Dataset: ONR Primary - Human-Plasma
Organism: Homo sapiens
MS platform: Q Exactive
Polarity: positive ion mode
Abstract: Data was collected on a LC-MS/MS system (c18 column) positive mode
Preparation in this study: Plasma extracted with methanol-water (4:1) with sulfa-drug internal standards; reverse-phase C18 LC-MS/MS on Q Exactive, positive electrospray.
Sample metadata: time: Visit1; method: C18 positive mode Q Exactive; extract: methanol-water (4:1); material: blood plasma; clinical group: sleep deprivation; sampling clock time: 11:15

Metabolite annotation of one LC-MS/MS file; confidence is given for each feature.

add_spectrum(Title="F1", Z="1+", SelectedIonMz=228.1959, RtS=279, moz=[54.0839, 55.0546, 58.0654, 67.0546, 81.0699, 83.0857, 83.0955, 93.0697, 95.0855, 97.1012, 107.0851, 109.1013, 133.1016, 175.1473, 193.1594, 210.1849, 212.0652], h=[11, 12, 15, 20, 62, 23, 13, 15, 100, 13, 12, 30, 18, 53, 16, 16, 23], ann=["", "C4H7+ (C9H19NO2 lost)", "C3H8N+ (C10H18O2 lost)", "C5H7+ (C8H19NO2 lost)", "C6H9+ (C7H17NO2 lost)", "C6H11+ (C7H15NO2 lost)", "", "C7H9+ (C6H17NO2 lost)", "C7H11+ (C6H15NO2 lost)", "C7H13+ (C6H13NO2 lost)", "C8H11+ (C5H15NO2 lost)", "C8H13+ (C5H13NO2 lost)", "C10H13+ (C3H13NO2 lost)", "C13H19+ (2 H2O + NH3 lost)", "C13H21O+ (H2O + NH3 lost)", "C13H24NO+ (H2O lost)", ""])
ID: Ion formula C13H26NO2+; adduct and structure open. Confidence 1.00.

add_spectrum(Title="F2", Z="1+", SelectedIonMz=299.2365, RtS=281, moz=[55.9280, 76.9878, 81.0699, 83.0854, 93.0698, 95.0854, 156.8076, 159.1165, 171.1167, 183.9213, 187.1460, 205.0191, 281.2258, 299.2360], h=[5, 4, 6, 5, 8, 11, 6, 11, 8, 5, 7, 6, 26, 100], ann=["", "", "C6H9+", "C6H11+", "C7H9+", "C7H11+", "", "C12H15+ (C9H16O lost)", "C13H15+ (C8H16O lost)", "", "", "", "C21H29+ (H2O lost)", "precursor"])
ID: Ion formula C21H31O+; adduct and structure open. Confidence 0.98.

add_spectrum(Title="F3", Z="1+", SelectedIonMz=373.2737, RtS=296, moz=[62.0280, 68.0081, 81.0701, 85.9890, 94.8922, 95.0849, 107.0857, 133.1009, 145.1003, 157.1010, 159.1170, 185.9202, 213.1646, 227.1426, 355.2627, 373.2734], h=[5, 6, 11, 6, 6, 8, 8, 7, 7, 7, 10, 6, 7, 10, 100, 10], ann=["", "", "C6H9+", "", "", "C7H11+", "C8H11+", "C10H13+", "C11H13+", "C12H13+", "C12H15+", "", "C16H21+ (C8H16O3 lost)", "C16H19O+ (C8H18O2 lost)", "C24H35O2+ (H2O lost)", "precursor"])
ID: [M+H-2H2O]+ of C24H40O5: cholic acid, CC(CCC(=O)O)C1CCC2C3C(O)CC4CC(O)CCC4(C)C3CC(O)C12C, or an isomer much like it. Confidence 0.95.
Ranked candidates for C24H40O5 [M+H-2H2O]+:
  cholic acid, CC(CCC(=O)O)C1CCC2C3C(O)CC4CC(O)CCC4(C)C3CC(O)C12C, p=44%
  3alpha,12alpha,15alpha-Trihydroxy-5beta-cholan-24-oic Acid, CC(CCC(=O)O)C1CC(O)C2C3CCC4CC(O)CCC4(C)C3CC(O)C12C, p=4%
  avicholic acid, CC(CCC(=O)O)C1C(O)CC2C3C(O)CC4CC(O)CCC4(C)C3CCC21C, p=4%
  1,3,12-Trihydroxycholan-24-oic acid, CC(CCC(=O)O)C1CCC2C3CCC4CC(O)CC(O)C4(C)C3CC(O)C12C, p=4%
  other, p=44%

add_spectrum(Title="F4", Z="1+", SelectedIonMz=177.0546, RtS=300, moz=[89.0107, 102.0548, 107.0920, 119.0492, 121.1009, 135.0438, 149.0232, 153.9368], h=[6, 30, 7, 15, 11, 13, 100, 7], ann=["", "", "", "C8H7O+ (C2H2O2 lost)", "", "C8H7O2+ (C2H2O lost)", "C8H5O3+ (C2H4 lost)", ""])
ID: Ion formula C10H9O3+; adduct and structure open. Confidence 0.99.
Ranked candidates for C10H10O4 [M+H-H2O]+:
  Monoethyl phthalate, CCOC(=O)c1ccccc1C(=O)O, p=26%
  other, p=74%

add_spectrum(Title="F5", Z="1+", SelectedIonMz=343.2271, RtS=308, moz=[67.0545, 81.0700, 93.0696, 95.0853, 97.0647, 106.9521, 109.1013, 114.0358, 123.1167, 133.0648, 135.1170, 143.1547, 145.0645, 146.8793, 147.0798, 151.0388, 161.0606, 169.8484, 191.0700, 325.2167, 343.2281], h=[44, 66, 8, 100, 7, 8, 54, 7, 27, 31, 10, 8, 8, 7, 14, 59, 7, 7, 9, 42, 58], ann=["C5H7+", "C6H9+", "C7H9+", "C7H11+", "C6H9O+", "", "C8H13+", "", "C9H15+", "C9H9O+", "C10H15+", "", "C10H9O+ (C12H22O2 lost)", "", "C10H11O+ (C12H20O2 lost)", "C8H7O3+ (C14H24 lost)", "C10H9O2+ (C12H22O lost)", "", "C11H11O3+ (C11H20 lost)", "C22H29O2+ (H2O lost)", "precursor"])
ID: Ion formula C22H31O3+; adduct and structure open. Confidence 1.00.

add_spectrum(Title="F6", Z="1+", SelectedIonMz=245.1534, RtS=311, moz=[69.0701, 83.0854, 91.9909, 97.1009, 109.1014, 120.9209, 123.0439, 123.1167, 131.0494, 149.0596, 157.0644, 161.0595, 163.0753, 175.0752, 189.0902, 203.1062, 227.1435, 243.0655, 245.1532], h=[24, 8, 4, 5, 8, 4, 18, 5, 7, 100, 6, 17, 79, 81, 40, 22, 5, 5, 89], ann=["C5H9+ (C11H12O2 lost)", "C6H11+ (C10H10O2 lost)", "", "C7H13+ (C9H8O2 lost)", "C8H13+ (C8H8O2 lost)", "", "C7H7O2+ (C9H14 lost)", "C9H15+ (C7H6O2 lost)", "C9H7O+ (C7H14O lost)", "C9H9O2+ (C7H12 lost)", "C11H9O+ (C5H12O lost)", "C10H9O2+ (C6H12 lost)", "C10H11O2+ (C6H10 lost)", "C11H11O2+ (C5H10 lost)", "C12H13O2+ (C4H8 lost)", "C13H15O2+ (C3H6 lost)", "C16H19O+ (H2O lost)", "", "precursor"])
ID: Ion formula C16H21O2+; adduct and structure open. Confidence 1.00.

add_spectrum(Title="F7", Z="1+", SelectedIonMz=217.1222, RtS=312, moz=[79.0192, 95.0852, 128.0620, 129.0697, 153.9363, 157.0650, 171.1169, 175.0757, 178.8086, 189.0902, 199.1116, 202.0988, 217.1223], h=[2, 2, 2, 11, 4, 20, 2, 22, 2, 2, 3, 8, 100], ann=["", "C7H11+ (C7H6O2 lost)", "", "C10H9+ (C4H8O2 lost)", "", "C11H9O+ (C3H8O lost)", "C13H15+ (CH2O2 lost)", "C11H11O2+ (C3H6 lost)", "", "C12H13O2+ (C2H4 lost)", "C14H15O+ (H2O lost)", "C13H14O2+•", "precursor"])
ID: Ion formula C14H17O2+; adduct and structure open. Confidence 1.00.

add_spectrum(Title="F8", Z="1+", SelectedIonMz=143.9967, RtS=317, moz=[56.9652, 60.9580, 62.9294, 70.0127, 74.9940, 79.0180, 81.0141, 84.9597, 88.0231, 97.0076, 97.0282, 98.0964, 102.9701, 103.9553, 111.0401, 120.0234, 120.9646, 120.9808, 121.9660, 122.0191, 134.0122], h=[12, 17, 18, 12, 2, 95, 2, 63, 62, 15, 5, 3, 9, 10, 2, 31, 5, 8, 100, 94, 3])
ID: No annotation.

add_spectrum(Title="F9", Z="1+", SelectedIonMz=429.2997, RtS=338, moz=[67.0546, 69.0703, 79.0544, 81.0699, 83.0855, 93.0697, 95.0855, 105.0696, 107.0852, 109.1012, 119.0855, 121.1010, 123.1165, 133.1009, 135.1169, 145.1007, 147.1166, 149.1324, 159.1169, 161.1324, 163.1478, 175.1481, 185.0123, 189.1633, 201.1636, 203.1801, 215.1796, 243.2107, 257.2253, 317.6556, 385.3087, 429.2997], h=[12, 7, 6, 62, 28, 11, 73, 9, 44, 51, 28, 29, 26, 34, 60, 8, 45, 33, 9, 47, 10, 38, 6, 28, 26, 15, 35, 10, 32, 6, 35, 100], ann=["C5H7+", "C5H9+", "C6H7+", "C6H9+", "C6H11+", "C7H9+", "C7H11+", "C8H9+", "C8H11+", "C8H13+", "C9H11+", "C9H13+", "C9H15+", "C10H13+", "C10H15+", "C11H13+", "C11H15+", "C11H17+", "C12H15+", "C12H17+", "C12H19+", "C13H19+", "", "C14H21+", "C15H21+", "C15H23+", "C16H23+", "C18H27+ (C9H14O4 lost)", "C19H29+ (C8H12O4 lost)", "", "C26H41O2+ (CO2 lost)", "precursor"])
ID: Ion formula C27H41O4+; adduct and structure open. Confidence 0.98.

add_spectrum(Title="F10", Z="1+", SelectedIonMz=345.2421, RtS=383, moz=[63.0679, 67.0544, 69.0701, 75.9984, 81.0703, 83.0857, 95.0854, 96.0881, 107.0484, 112.0822, 112.0994, 145.0638, 151.0389, 161.0594, 170.9138, 173.0947, 175.0755, 177.0555, 179.0697, 191.0702, 302.0189, 309.2198, 327.2306, 345.2425], h=[3, 4, 9, 4, 7, 6, 7, 4, 5, 4, 19, 5, 100, 7, 4, 5, 8, 4, 4, 7, 16, 4, 60, 17], ann=["", "C5H7+", "C5H9+", "", "C6H9+", "C6H11+", "C7H11+", "", "C7H7O+", "", "", "C10H9O+", "C8H7O3+ (C14H26 lost)", "C10H9O2+ (C12H24O lost)", "", "", "C11H11O2+ (C11H22O lost)", "C10H9O3+ (C12H24 lost)", "C10H11O3+ (C12H22 lost)", "C11H11O3+ (C11H22 lost)", "", "", "C22H31O2+ (H2O lost)", "precursor"])
ID: Ion formula C22H33O3+; adduct and structure open. Confidence 1.00.

add_spectrum(Title="F11", Z="1+", SelectedIonMz=538.3008, RtS=384, moz=[67.0544, 81.0700, 97.1011, 100.8716, 113.0234, 145.0646, 147.0804, 151.0388, 179.0706, 191.0698, 327.2312, 345.2425], h=[6, 9, 5, 5, 5, 5, 9, 100, 5, 8, 17, 18], ann=["C5H7+", "C6H9+", "C7H13+", "", "C5H5O3+", "C10H9O+", "C10H11O+", "C8H7O3+", "C10H11O3+", "C11H11O3+", "C22H31O2+", "C22H33O3+ (C6H11NO6 lost)"])
ID: Likely formula C28H40O9 ([M+NH4]+, ion C28H44NO9+). Confidence 0.95.

add_spectrum(Title="F12", Z="1+", SelectedIonMz=256.2635, RtS=511, moz=[55.0547, 57.0703, 69.0703, 70.0655, 74.0509, 80.9480, 82.9449, 83.0855, 84.0809, 256.2632], h=[5, 6, 13, 9, 3, 15, 6, 8, 17, 100], ann=["C4H7+", "C4H9+ (C12H25NO lost)", "C5H9+ (C11H25NO lost)", "C4H8N+ (C12H26O lost)", "", "", "", "C6H11+ (C10H23NO lost)", "C5H10N+ (C11H24O lost)", "precursor"])
ID: Ion formula C16H34NO+; adduct and structure open. Confidence 0.95.
